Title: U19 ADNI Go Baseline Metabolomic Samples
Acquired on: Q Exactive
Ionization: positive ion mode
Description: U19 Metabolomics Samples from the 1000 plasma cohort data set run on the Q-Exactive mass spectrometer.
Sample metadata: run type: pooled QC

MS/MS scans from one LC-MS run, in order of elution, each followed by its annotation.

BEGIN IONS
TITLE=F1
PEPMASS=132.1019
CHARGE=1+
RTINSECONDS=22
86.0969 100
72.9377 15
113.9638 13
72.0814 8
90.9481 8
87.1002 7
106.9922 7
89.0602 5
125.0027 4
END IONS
Ion C6H14NO2+, likely [M+H]+ of C6H13NO2; structure open.
Annotated peaks: 72.0814 C4H10N+ (loss of C2H4O2); 86.0969 C5H12N+ (loss of CH2O2); 89.0602 C4H9O2+ (loss of C2H5N)
Structure candidates for C6H13NO2 [M+H]+, most likely first: Leucine, CC(C)CC(N)C(=O)O 29%; Isoleucine, CCC(C)C(N)C(=O)O 12%; Norleucine, CCCCC(N)C(=O)O 5%; something else 54%

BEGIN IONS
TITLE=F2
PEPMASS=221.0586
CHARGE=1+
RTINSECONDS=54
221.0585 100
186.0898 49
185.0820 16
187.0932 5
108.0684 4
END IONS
Ion C10H10ClN4+, likely [M+H]+ of C10H9ClN4; structure open.
Annotated peaks: 185.0820 C10H9N4+ (loss of HCl); 186.0898 C10H10N4+•; 221.0585 C10H10ClN4+ (precursor)
Structure candidates for C10H9ClN4 [M+H]+, most likely first: 4-N-(6-chloropyridazin-3-yl)benzene-1,4-diamine, Nc1ccc(Nc2ccc(Cl)nn2)cc1 15%; 4-N-(5-chloropyrimidin-2-yl)benzene-1,4-diamine, Nc1ccc(Nc2ncc(Cl)cn2)cc1 4%; Nc1ccc(Nc2nccc(Cl)n2)cc1 (in silico) 3%; something else 78%

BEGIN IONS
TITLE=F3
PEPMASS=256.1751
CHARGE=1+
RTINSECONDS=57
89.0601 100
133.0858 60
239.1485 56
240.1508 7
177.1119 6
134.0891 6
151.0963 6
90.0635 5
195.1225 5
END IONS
pentaethylene glycol, OCCOCCOCCOCCOCCO; C10H22O6, [M+NH4]+. No standard was run. Likely class: Organooxygen compounds.
Annotated peaks: 89.0601 C4H9O2+ (*CCOCCO); 133.0858 C6H13O3+ (*CCOCCOCCO); 151.0963 C6H15O4+ (*OCCOCCOCCO); 177.1119 C8H17O4+ (*CCOCCOCCOCCO); 195.1225 C8H19O5+ (*OCCOCCOCCOCCO); 239.1485 C10H23O6+ (loss of NH3)
Structure candidates for C10H22O6 [M+NH4]+, most likely first: pentaethylene glycol, OCCOCCOCCOCCOCCO 91%; something else 9%

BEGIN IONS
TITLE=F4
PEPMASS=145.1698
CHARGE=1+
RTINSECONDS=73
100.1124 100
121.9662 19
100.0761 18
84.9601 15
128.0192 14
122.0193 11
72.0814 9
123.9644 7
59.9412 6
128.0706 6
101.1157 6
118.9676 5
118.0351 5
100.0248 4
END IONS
Ion C8H21N2+, likely [M+H]+ of C8H20N2; structure open. Likely class: Organonitrogen compounds.
Annotated peaks: 72.0814 C4H10N+ (loss of C4H11N); 100.1124 C6H14N+ (loss of C2H7N)

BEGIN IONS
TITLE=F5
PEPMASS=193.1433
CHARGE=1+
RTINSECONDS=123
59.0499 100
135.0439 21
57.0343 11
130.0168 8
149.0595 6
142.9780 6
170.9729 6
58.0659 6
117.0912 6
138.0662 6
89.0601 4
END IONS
Ion C9H21O4+, likely [M+H]+ of C9H20O4; structure open. Likely class: Organooxygen compounds.
Annotated peaks: 57.0343 C3H5O+; 59.0499 C3H7O+; 89.0601 C4H9O2+; 117.0912 C6H13O2+ (loss of C3H8O2)
Structure candidates for C9H20O4 [M+H]+, most likely first: 2-[2-(2-hydroxypropoxy)propoxy]propan-1-ol, CC(O)COC(C)COC(C)CO 34%; 3-[3-(3-hydroxypropoxy)propoxy]propan-1-ol, OCCCOCCCOCCCO 28%; 1-[2-(2-hydroxypropoxy)propoxy]propan-2-ol, CC(O)COCC(C)OCC(C)O 5%; something else 33%

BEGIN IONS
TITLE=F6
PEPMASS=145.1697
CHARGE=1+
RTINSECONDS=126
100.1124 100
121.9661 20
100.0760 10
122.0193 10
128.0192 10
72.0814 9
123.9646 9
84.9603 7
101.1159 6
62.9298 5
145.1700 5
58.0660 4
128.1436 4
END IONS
Ion C8H21N2+, likely [M+H]+ of C8H20N2; structure open. Likely class: Organonitrogen compounds.
Annotated peaks: 58.0660 C3H8N+ (loss of C5H13N); 72.0814 C4H10N+ (loss of C4H11N); 100.1124 C6H14N+ (loss of C2H7N); 128.1436 C8H18N+ (loss of NH3); 145.1700 C8H21N2+ (precursor)
Structure candidates for C8H20N2 [M+H]+, most likely first: N,N'-diethylbutane-1,4-diamine, CCNCCCCNCC 27%; something else 73%

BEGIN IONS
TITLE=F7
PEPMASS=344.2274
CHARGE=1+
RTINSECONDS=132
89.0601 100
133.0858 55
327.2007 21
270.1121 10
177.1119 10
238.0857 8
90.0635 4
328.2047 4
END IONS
heptaethylene glycol, OCCOCCOCCOCCOCCOCCOCCO; C14H30O8, [M+NH4]+. No standard was run. Likely class: Organooxygen compounds.
Annotated peaks: 89.0601 C4H9O2+ (*CCOCCO); 133.0858 C6H13O3+ (*CCOCCOCCO); 177.1119 C8H17O4+ (*CCOCCOCCOCCO); 327.2007 C14H31O8+ (loss of NH3)
Structure candidates for C14H30O8 [M+NH4]+, most likely first: heptaethylene glycol, OCCOCCOCCOCCOCCOCCOCCO 95%; something else 5%

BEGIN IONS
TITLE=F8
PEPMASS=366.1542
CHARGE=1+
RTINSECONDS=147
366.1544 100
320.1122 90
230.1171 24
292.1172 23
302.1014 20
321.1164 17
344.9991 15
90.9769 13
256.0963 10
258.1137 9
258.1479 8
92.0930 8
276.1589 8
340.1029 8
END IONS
No confident match or formula.

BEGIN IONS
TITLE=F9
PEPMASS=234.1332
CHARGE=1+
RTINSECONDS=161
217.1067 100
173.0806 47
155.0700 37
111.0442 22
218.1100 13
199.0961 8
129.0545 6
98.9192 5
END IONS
Ion formula C10H20NO5+; adduct and structure open.
Annotated peaks: 111.0442 C6H7O2+; 129.0545 C6H9O3+; 155.0700 C8H11O3+ (loss of C2H9NO2); 173.0806 C8H13O4+ (loss of C2H7NO); 199.0961 C10H15O4+ (loss of H2O + NH3); 217.1067 C10H17O5+ (loss of NH3)

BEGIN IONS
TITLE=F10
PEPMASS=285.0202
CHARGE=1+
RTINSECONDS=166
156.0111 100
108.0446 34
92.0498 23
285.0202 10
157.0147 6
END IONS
[M+H]+, C10H9ClN4O2S, Nc1ccc(S(=O)(=O)Nc2ccc(Cl)nn2)cc1, Sulfachloropyridazine [level 2] Ambiguous: Sulfaclozine (Nc1ccc(S(=O)(=O)Nc2cncc(Cl)n2)cc1) fits too.
Annotated peaks: 92.0498 C6H6N+; 108.0446 C6H6NO+; 156.0111 C6H6NO2S+; 285.0202 C10H10ClN4O2S+ (precursor)

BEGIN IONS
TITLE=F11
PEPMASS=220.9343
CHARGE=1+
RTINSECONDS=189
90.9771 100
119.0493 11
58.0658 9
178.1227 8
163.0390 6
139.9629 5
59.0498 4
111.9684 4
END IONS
No annotation.

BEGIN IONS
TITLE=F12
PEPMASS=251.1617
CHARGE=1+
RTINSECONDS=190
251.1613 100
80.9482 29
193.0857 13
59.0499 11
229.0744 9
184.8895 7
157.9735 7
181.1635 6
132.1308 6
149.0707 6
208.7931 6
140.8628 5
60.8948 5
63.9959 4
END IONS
Not annotated.
